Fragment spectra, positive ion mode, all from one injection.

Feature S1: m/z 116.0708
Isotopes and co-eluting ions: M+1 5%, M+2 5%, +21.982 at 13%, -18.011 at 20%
Vs (> 70 %): m/z 70.065 [C4H8N+ loss of CH2O2]
S (30–70 %): m/z 116.071 [C5H10NO2+ (precursor)]
M (10–30 %): m/z 59.049 [C3H7O+ loss of C2H3NO], 72.044 [C3H6NO+ loss of C2H4O], 72.081 [C4H10N+ loss of CO2], 100.039 [C4H6NO2+ loss of CH4]
W (≤ 10 %): m/z 60.045 [C2H6NO+ loss of C3H4O], 71.049 [C4H7O+ loss of CH3NO], 73.076, 74.097, 75.055, 97.076, 98.060 [C5H8NO+ loss of H2O], 99.044 [C5H7O2+ loss of NH3]
Annotation: Ion C5H10NO2+, likely [M+H]+ of C5H9NO2; structure open. Class: Carboxylic acids and derivatives. Estimated probability 0.86. RT 29.6 min. Energy setting: 53.
Chance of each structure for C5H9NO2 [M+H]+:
  0.39 Proline, O=C(O)C1CCCN1
  0.61 not listed

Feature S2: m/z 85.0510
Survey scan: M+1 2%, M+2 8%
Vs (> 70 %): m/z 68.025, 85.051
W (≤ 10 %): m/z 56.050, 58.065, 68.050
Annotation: Ion C2H5N4+, likely [M+H]+ of C2H4N4; structure open. Estimated probability 1.00. RT 29.6 min. Energy setting: 53.
Chance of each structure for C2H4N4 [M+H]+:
  0.22 Cyanoguanidine, N#CNC(=N)N
  0.05 4-imino-1H-diazet-3-amine, N=C1NN=C1N
  0.03 1,3-diazete-2,4-diamine, NC1=NC(N)=N1
  0.70 not listed

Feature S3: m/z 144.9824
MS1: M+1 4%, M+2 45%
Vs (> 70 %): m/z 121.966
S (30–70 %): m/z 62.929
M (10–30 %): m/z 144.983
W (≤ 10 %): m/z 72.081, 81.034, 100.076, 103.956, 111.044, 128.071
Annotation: Unassigned. RT 29.4 min. Energy setting: 53.

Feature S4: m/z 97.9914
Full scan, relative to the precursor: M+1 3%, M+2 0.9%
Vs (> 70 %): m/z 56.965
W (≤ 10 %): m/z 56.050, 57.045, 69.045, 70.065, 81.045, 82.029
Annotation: No annotation. RT 29.8 min. Energy setting: 53.

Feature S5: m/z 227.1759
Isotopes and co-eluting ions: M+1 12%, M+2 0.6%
Vs (> 70 %): m/z 100.112 [C6H14N+]
S (30–70 %): m/z 227.176 [C12H23N2O2+ (precursor)]
M (10–30 %): m/z 209.165 [C12H21N2O+ loss of H2O]
W (≤ 10 %): m/z 55.055 [C4H7+], 83.086 [C6H11+], 101.115, 210.169, 213.179
Annotation: The ion is C12H23N2O2+. Estimated probability 1.00. RT 29.1 min. Energy setting: 53.

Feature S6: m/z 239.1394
Vs (> 70 %): m/z 105.034 [C7H5O+], 163.076 [C10H11O2+ loss of C2H8N2O], 193.134 [C11H17N2O+ loss of CH2O2], 239.139 [C12H19N2O3+ (precursor)]
S (30–70 %): m/z 59.049 [C3H7O+]
M (10–30 %): m/z 70.065 [C4H8N+], 82.065 [C5H8N+], 92.042, 95.049 [C6H7O+], 106.037, 110.060 [C6H8NO+], 165.055 [C9H9O3+ loss of C3H10N2], 165.139 [C10H17N2+ loss of C2H2O3], 194.138
Annotation: The ion is C12H19N2O3+. Estimated probability 0.99. RT 29.7 min. Energy setting: 53.

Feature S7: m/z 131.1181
Vs (> 70 %): m/z 86.097 [C5H12N+ loss of CH3NO], 131.118 [C6H15N2O+ (precursor)]
S (30–70 %): m/z 62.929, 107.951
M (10–30 %): m/z 70.065 [C4H8N+ loss of C2H7NO], 84.044, 84.081 [C5H10N+ loss of CH5NO], 86.060 [C4H8NO+ loss of C2H7N], 88.076 [C4H10NO+ loss of C2H5N], 89.940, 121.966
W (≤ 10 %): m/z 72.045 [C3H6NO+ loss of C3H9N], 73.065 [C4H9O+ loss of C2H6N2], 114.092 [C6H12NO+ loss of NH3]
Annotation: The ion is C6H15N2O+. Estimated probability 1.00. RT 29.1 min. Energy setting: 53.

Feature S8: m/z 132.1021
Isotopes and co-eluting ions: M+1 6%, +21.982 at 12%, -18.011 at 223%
Vs (> 70 %): m/z 86.097 [C5H12N+ loss of CH2O2]
S (30–70 %): m/z 62.929
M (10–30 %): m/z 64.927, 70.065 [C4H8N+ loss of C2H6O2], 72.045 [C3H6NO+ loss of C3H8O], 86.060 [C4H8NO+ loss of C2H6O], 107.951, 109.949, 121.966
W (≤ 10 %): m/z 88.021, 88.076 [C4H10NO+ loss of C2H4O], 89.940, 114.091 [C6H12NO+ loss of H2O], 123.965
Annotation: The ion is C6H14NO2+. Estimated probability 1.00. RT 29.6 min. Energy setting: 53.
Chance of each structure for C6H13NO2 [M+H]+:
  0.13 Isoleucine, CCC(C)C(N)C(=O)O
  0.05 Leucine, CC(C)CC(N)C(=O)O
  0.82 not listed

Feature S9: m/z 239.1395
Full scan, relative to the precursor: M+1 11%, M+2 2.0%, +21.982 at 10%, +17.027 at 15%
Vs (> 70 %): m/z 105.034 [C7H5O+], 163.076 [C10H11O2+ loss of C2H8N2O], 239.140 [C12H19N2O3+ (precursor)]
S (30–70 %): m/z 59.049 [C3H7O+], 193.134 [C11H17N2O+ loss of CH2O2]
M (10–30 %): m/z 56.050 [C3H6N+], 79.054 [C6H7+], 92.043, 95.049 [C6H7O+], 194.137, 212.128 [C11H18NO3+ loss of HCN], 221.129 [C12H17N2O2+ loss of H2O]
W (≤ 10 %): m/z 82.065 [C5H8N+], 110.060 [C6H8NO+]
Annotation: The ion is C12H19N2O3+. Estimated probability 0.99. RT 29.2 min. Energy setting: 53.

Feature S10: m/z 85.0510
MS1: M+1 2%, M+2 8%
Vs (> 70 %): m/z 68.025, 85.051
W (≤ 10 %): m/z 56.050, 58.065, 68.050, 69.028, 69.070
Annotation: Ion C2H5N4+, likely [M+H]+ of C2H4N4; structure open. Estimated probability 1.00. RT 30.0 min. Energy setting: 53.
Chance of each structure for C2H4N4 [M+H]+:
  0.22 Cyanoguanidine, N#CNC(=N)N
  0.05 4-imino-1H-diazet-3-amine, N=C1NN=C1N
  0.03 1,3-diazete-2,4-diamine, NC1=NC(N)=N1
  0.70 not listed

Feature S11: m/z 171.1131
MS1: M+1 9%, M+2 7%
Vs (> 70 %): m/z 171.113 [C8H15N2O2+ (precursor)]
S (30–70 %): m/z 109.101, 125.108 [C7H13N2+ loss of CH2O2]
M (10–30 %): m/z 67.054 [C5H7+], 68.050 [C4H6N+], 72.045 [C3H6NO+ loss of C5H9NO], 89.071 [C3H9N2O+ loss of C5H6O], 126.092 [C7H12NO+ loss of CH3NO], 154.098
W (≤ 10 %): m/z 55.055 [C4H7+], 83.086 [C6H11+ loss of C2H4N2O2], 108.081 [C7H10N+ loss of CH5NO2], 142.086 [C7H12NO2+ loss of CH3N], 154.086 [C8H12NO2+ loss of NH3]
Annotation: The ion is C8H15N2O2+. Estimated probability 0.96. RT 29.8 min. Energy setting: 53.

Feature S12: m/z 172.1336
Vs (> 70 %): m/z 109.101 [C8H13+ loss of CH5NO2], 125.108
S (30–70 %): m/z 67.054 [C5H7+], 68.050 [C4H6N+], 72.045 [C3H6NO+], 154.098
M (10–30 %): m/z 55.054 [C4H7+], 70.065 [C4H8N+], 83.086 [C6H11+ loss of C3H7NO2], 89.071, 98.060 [C5H8NO+ loss of C4H10O], 108.081 [C7H10N+ loss of C2H8O2], 126.092 [C7H12NO+ loss of C2H6O], 154.086
Annotation: The ion is C9H18NO2+. Estimated probability 0.99. RT 29.5 min. Energy setting: 53.

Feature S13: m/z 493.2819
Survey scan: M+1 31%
Vs (> 70 %): m/z 493.282 [C28H37N4O4+ (precursor)]
M (10–30 %): m/z 89.039 [C7H5+], 91.054 [C7H7+], 119.049 [C8H7O+], 120.057 [C8H8O+•], 265.087 [C17H13O3+]
W (≤ 10 %): m/z 84.081 [C5H10N+], 98.097 [C6H12N+], 100.076 [C5H10NO+], 117.034 [C8H5O+], 118.041 [C6H4N3+], 155.119 [C8H15N2O+], 251.071 [C16H11O3+], 351.254
Annotation: Ion C28H37N4O4+, likely [M+H]+ of C28H36N4O4; structure open. Estimated probability 0.92. RT 29.2 min. Energy setting: 53.
Chance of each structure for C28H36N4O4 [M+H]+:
  0.10 O=C1C2c3cc(ccc3OC2c2ccc(O)cc2)C2CC(O)=NCCCN1CCCCNCCCN2
  0.04 O=C1CC2NCCCNCCCCN(CCCN1)C(=O)C=Cc1ccc(O)c(c1)Oc1ccc2cc1
  0.86 not listed

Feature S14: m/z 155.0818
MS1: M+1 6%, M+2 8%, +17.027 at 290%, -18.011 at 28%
Vs (> 70 %): m/z 67.054 [C5H7+ loss of C2H4N2O2], 94.065 [C6H8N+ loss of CH3NO2], 137.071 [C7H9N2O+ loss of H2O]
S (30–70 %): m/z 95.061 [C5H7N2+ loss of C2H4O2], 110.071, 138.055 [C7H8NO2+ loss of NH3], 155.082 [C7H11N2O2+ (precursor)]
M (10–30 %): m/z 58.065 [C3H8N+ loss of C4H3NO2], 82.065 [C5H8N+ loss of C2H3NO2], 86.096, 99.055 [C4H7N2O+ loss of C3H4O], 110.060 [C6H8NO+ loss of CH3NO], 112.076, 138.079 [C7H10N2O+•]
Annotation: The ion is C7H11N2O2+. Estimated probability 1.00. RT 29.5 min. Energy setting: 53.

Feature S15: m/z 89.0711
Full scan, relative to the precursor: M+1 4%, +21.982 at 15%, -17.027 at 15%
Vs (> 70 %): m/z 72.045 [C3H6NO+ loss of NH3]
S (30–70 %): m/z 72.081
M (10–30 %): m/z 60.045 [C2H6NO+ loss of CH3N], 70.065, 89.071 [C3H9N2O+ (precursor)]
W (≤ 10 %): m/z 73.048
Annotation: Ion C3H9N2O+, likely [M+H]+ of C3H8N2O; structure open. Estimated probability 1.00. RT 29.2 min. Energy setting: 53.
Chance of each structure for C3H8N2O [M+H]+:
  0.20 beta-alaninamide, NCCC(N)=O
  0.80 not listed

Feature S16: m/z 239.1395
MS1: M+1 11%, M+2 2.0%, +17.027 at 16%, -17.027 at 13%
Vs (> 70 %): m/z 105.034 [C7H5O+], 163.076 [C10H11O2+ loss of C2H8N2O], 193.134 [C11H17N2O+ loss of CH2O2], 239.139 [C12H19N2O3+ (precursor)]
S (30–70 %): m/z 59.049 [C3H7O+]
M (10–30 %): m/z 79.054 [C6H7+], 82.065 [C5H8N+], 92.041, 95.049 [C6H7O+], 165.139 [C10H17N2+ loss of C2H2O3], 194.137, 212.129 [C11H18NO3+ loss of HCN], 221.129 [C12H17N2O2+ loss of H2O]
W (≤ 10 %): m/z 95.060 [C5H7N2+]
Annotation: The ion is C12H19N2O3+. Estimated probability 0.99. RT 29.5 min. Energy setting: 53.

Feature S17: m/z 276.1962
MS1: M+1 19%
Vs (> 70 %): m/z 234.186 [C15H24NO+ loss of C2H2O]
S (30–70 %): m/z 276.196 [C17H26NO2+ (precursor)]
M (10–30 %): m/z 57.070 [C4H9+], 161.096 [C11H13O+], 177.128 [C12H17O+ loss of C5H9NO], 220.134 [C13H18NO2+ loss of C4H8], 233.190 [C16H25O+ loss of HNCO], 235.189
W (≤ 10 %): m/z 91.054 [C7H7+], 105.070 [C8H9+], 128.954, 203.107 [C13H15O2+ loss of C4H11N], 217.159 [C15H21O+ loss of C2H5NO], 259.169 [C17H23O2+ loss of NH3]
Annotation: Ion C17H26NO2+, likely [M+H]+ of C17H25NO2; structure open. Estimated probability 0.80. RT 29.2 min. Energy setting: 53.

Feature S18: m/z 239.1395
Vs (> 70 %): m/z 105.034 [C7H5O+], 163.076 [C10H11O2+ loss of C2H8N2O], 193.134 [C11H17N2O+ loss of CH2O2], 239.139 [C12H19N2O3+ (precursor)]
S (30–70 %): m/z 59.049 [C3H7O+]
M (10–30 %): m/z 82.065 [C5H8N+], 91.054 [C7H7+], 95.049 [C6H7O+], 95.060 [C5H7N2+], 110.060 [C6H8NO+], 165.055 [C9H9O3+ loss of C3H10N2], 165.139 [C10H17N2+ loss of C2H2O3], 212.129 [C11H18NO3+ loss of HCN], 221.129 [C12H17N2O2+ loss of H2O]
Annotation: The ion is C12H19N2O3+. Estimated probability 0.99. RT 29.9 min. Energy setting: 53.

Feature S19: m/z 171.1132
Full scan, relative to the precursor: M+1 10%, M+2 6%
Vs (> 70 %): m/z 171.113 [C8H15N2O2+ (precursor)]
S (30–70 %): m/z 109.101, 125.108 [C7H13N2+ loss of CH2O2]
M (10–30 %): m/z 67.054 [C5H7+], 68.050 [C4H6N+], 72.045 [C3H6NO+ loss of C5H9NO], 89.071 [C3H9N2O+ loss of C5H6O], 154.098
W (≤ 10 %): m/z 55.055 [C4H7+], 74.072, 83.086 [C6H11+ loss of C2H4N2O2], 108.081 [C7H10N+ loss of CH5NO2], 126.092 [C7H12NO+ loss of CH3NO], 154.086 [C8H12NO2+ loss of NH3]
Annotation: The ion is C8H15N2O2+. Estimated probability 0.96. RT 29.4 min. Energy setting: 53.

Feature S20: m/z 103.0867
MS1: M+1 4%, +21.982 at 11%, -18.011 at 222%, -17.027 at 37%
Vs (> 70 %): m/z 58.065 [C3H8N+ loss of CH3NO], 59.061 [C2H7N2+ loss of C2H4O], 60.045 [C2H6NO+ loss of C2H5N], 61.040, 74.060 [C3H8NO+ loss of CH3N], 86.060 [C4H8NO+ loss of NH3]
S (30–70 %): m/z 62.929
M (10–30 %): m/z 57.034 [C3H5O+ loss of CH6N2], 60.081 [C3H10N+ loss of HNCO], 62.982, 85.065, 86.024, 87.044, 103.088 [C4H11N2O+ (precursor)]
Annotation: Ion C4H11N2O+, likely [M+H]+ of C4H10N2O; structure open. Estimated probability 0.82. RT 29.4 min. Energy setting: 53.

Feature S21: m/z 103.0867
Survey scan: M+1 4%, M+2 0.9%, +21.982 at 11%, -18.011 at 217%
Vs (> 70 %): m/z 59.061 [C2H7N2+ loss of C2H4O], 60.045 [C2H6NO+ loss of C2H5N], 74.060 [C3H8NO+ loss of CH3N]
S (30–70 %): m/z 58.065 [C3H8N+ loss of CH3NO], 61.040, 86.060 [C4H8NO+ loss of NH3]
M (10–30 %): m/z 57.034 [C3H5O+ loss of CH6N2], 62.929, 74.096, 84.081, 85.065
W (≤ 10 %): m/z 56.050 [C3H6N+ loss of CH5NO], 56.965, 87.044
Annotation: Ion C4H11N2O+, likely [M+H]+ of C4H10N2O; structure open. Estimated probability 0.82. RT 29.7 min. Energy setting: 53.

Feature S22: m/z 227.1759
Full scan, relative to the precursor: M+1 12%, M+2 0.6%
Vs (> 70 %): m/z 100.112 [C6H14N+]
S (30–70 %): m/z 227.176 [C12H23N2O2+ (precursor)]
M (10–30 %): m/z 209.165 [C12H21N2O+ loss of H2O]
W (≤ 10 %): m/z 55.055, 83.086 [C6H11+], 101.115, 210.169, 213.179
Annotation: The ion is C12H23N2O2+. Estimated probability 1.00. RT 29.8 min. Energy setting: 53.

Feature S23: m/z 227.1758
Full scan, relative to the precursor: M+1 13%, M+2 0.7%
Vs (> 70 %): m/z 100.112 [C6H14N+]
S (30–70 %): m/z 227.176 [C12H23N2O2+ (precursor)]
M (10–30 %): m/z 209.165 [C12H21N2O+ loss of H2O]
W (≤ 10 %): m/z 55.055, 83.086 [C6H11+], 101.116, 210.169, 213.178
Annotation: The ion is C12H23N2O2+. Estimated probability 1.00. RT 29.4 min. Energy setting: 53.

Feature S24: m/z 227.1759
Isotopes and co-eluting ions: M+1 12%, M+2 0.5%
Vs (> 70 %): m/z 100.112 [C6H14N+]
S (30–70 %): m/z 227.176 [C12H23N2O2+ (precursor)]
M (10–30 %): m/z 209.165 [C12H21N2O+ loss of H2O]
W (≤ 10 %): m/z 55.055, 83.086 [C6H11+], 101.116, 210.168, 213.178
Annotation: The ion is C12H23N2O2+. Estimated probability 1.00. RT 29.6 min. Energy setting: 53.

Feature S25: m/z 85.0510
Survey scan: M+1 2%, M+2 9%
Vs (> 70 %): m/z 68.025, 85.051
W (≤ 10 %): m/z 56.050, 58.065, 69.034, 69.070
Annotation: Ion C2H5N4+, likely [M+H]+ of C2H4N4; structure open. Estimated probability 1.00. RT 29.3 min. Energy setting: 53.
Chance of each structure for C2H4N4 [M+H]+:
  0.22 Cyanoguanidine, N#CNC(=N)N
  0.05 4-imino-1H-diazet-3-amine, N=C1NN=C1N
  0.03 1,3-diazete-2,4-diamine, NC1=NC(N)=N1
  0.70 not listed

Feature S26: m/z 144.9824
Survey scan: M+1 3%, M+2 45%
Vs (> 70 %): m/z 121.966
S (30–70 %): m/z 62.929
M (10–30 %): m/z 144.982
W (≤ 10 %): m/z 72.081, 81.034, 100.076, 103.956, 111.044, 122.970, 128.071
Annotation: Unassigned. RT 29.8 min. Energy setting: 53.

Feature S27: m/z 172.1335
Vs (> 70 %): m/z 109.101 [C8H13+ loss of CH5NO2], 125.108
S (30–70 %): m/z 67.054 [C5H7+], 68.050 [C4H6N+], 72.045 [C3H6NO+], 89.071, 154.098
M (10–30 %): m/z 55.054 [C4H7+], 70.065 [C4H8N+], 74.071, 83.086 [C6H11+ loss of C3H7NO2], 86.060 [C4H8NO+ loss of C5H10O], 126.092 [C7H12NO+ loss of C2H6O], 154.086
Annotation: The ion is C9H18NO2+. Estimated probability 0.99. RT 29.9 min. Energy setting: 53.

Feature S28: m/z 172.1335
Vs (> 70 %): m/z 67.054 [C5H7+], 109.101 [C8H13+ loss of CH5NO2], 125.108
S (30–70 %): m/z 68.050 [C4H6N+], 72.045 [C3H6NO+], 89.071, 154.098
M (10–30 %): m/z 55.054 [C4H7+], 81.070 [C6H9+ loss of C3H9NO2], 83.086 [C6H11+ loss of C3H7NO2], 98.060 [C5H8NO+ loss of C4H10O], 108.081 [C7H10N+ loss of C2H8O2], 126.092 [C7H12NO+ loss of C2H6O], 154.086
Annotation: The ion is C9H18NO2+. Estimated probability 0.99. RT 29.1 min. Energy setting: 53.

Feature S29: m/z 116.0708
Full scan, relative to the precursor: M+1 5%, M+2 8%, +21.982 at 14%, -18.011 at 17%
Vs (> 70 %): m/z 70.065 [C4H8N+ loss of CH2O2]
S (30–70 %): m/z 116.071 [C5H10NO2+ (precursor)]
M (10–30 %): m/z 59.049 [C3H7O+ loss of C2H3NO], 72.045 [C3H6NO+ loss of C2H4O], 72.081 [C4H10N+ loss of CO2], 75.055, 100.040 [C4H6NO2+ loss of CH4]
W (≤ 10 %): m/z 60.045 [C2H6NO+ loss of C3H4O], 71.049 [C4H7O+ loss of CH3NO], 74.060 [C3H8NO+ loss of C2H2O], 74.097, 75.001, 98.060 [C5H8NO+ loss of H2O], 99.044 [C5H7O2+ loss of NH3]
Annotation: Ion C5H10NO2+, likely [M+H]+ of C5H9NO2; structure open. Class: Carboxylic acids and derivatives. Estimated probability 0.98. RT 29.3 min. Energy setting: 53.
Chance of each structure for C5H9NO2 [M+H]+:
  0.48 Proline, O=C(O)C1CCCN1
  0.08 2-(prop-1-enylamino)acetic acid, CC=CNCC(=O)O
  0.05 2-iminopentanoic acid, CCCC(=N)C(=O)O
  0.04 2-imino-3-methylbutanoic acid, CC(C)C(=N)C(=O)O
  0.35 not listed

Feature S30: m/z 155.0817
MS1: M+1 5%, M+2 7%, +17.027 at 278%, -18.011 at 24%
Vs (> 70 %): m/z 67.054 [C5H7+ loss of C2H4N2O2], 94.065 [C6H8N+ loss of CH3NO2], 137.071 [C7H9N2O+ loss of H2O]
S (30–70 %): m/z 95.061 [C5H7N2+ loss of C2H4O2], 110.060 [C6H8NO+ loss of CH3NO], 110.071, 138.055 [C7H8NO2+ loss of NH3], 155.081 [C7H11N2O2+ (precursor)]
M (10–30 %): m/z 58.065 [C3H8N+ loss of C4H3NO2], 65.039 [C5H5+ loss of C2H6N2O2], 69.070 [C5H9+ loss of C2H2N2O2], 82.065 [C5H8N+ loss of C2H3NO2], 86.096, 99.055 [C4H7N2O+ loss of C3H4O]
Annotation: The ion is C7H11N2O2+. Estimated probability 1.00. RT 29.8 min. Energy setting: 53.

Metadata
Source given for the study: Mus musculus
Acquired on: Thermo Q Exactive Orbitrap
Preparation in this study: Stool homogenized in 50% acetonitrile, extracted with cold methanol containing labelled internal standards; 10 uL injected on HILIC (ZIC-pHILIC) LC-MS, Q Exactive Orbitrap, full scan with polarity switching, 85-1275 m/z; IDEOM processing.
Sample: chromatography: HILIC; Merck SeQuant ZIC-pHILIC (150 x 2.1mm,5um); material: Feces
Project: Human to mouse microbiota transfer model demonstrates disease-modifying effects of the short-chain fatty acid biotherapy modified microbiota
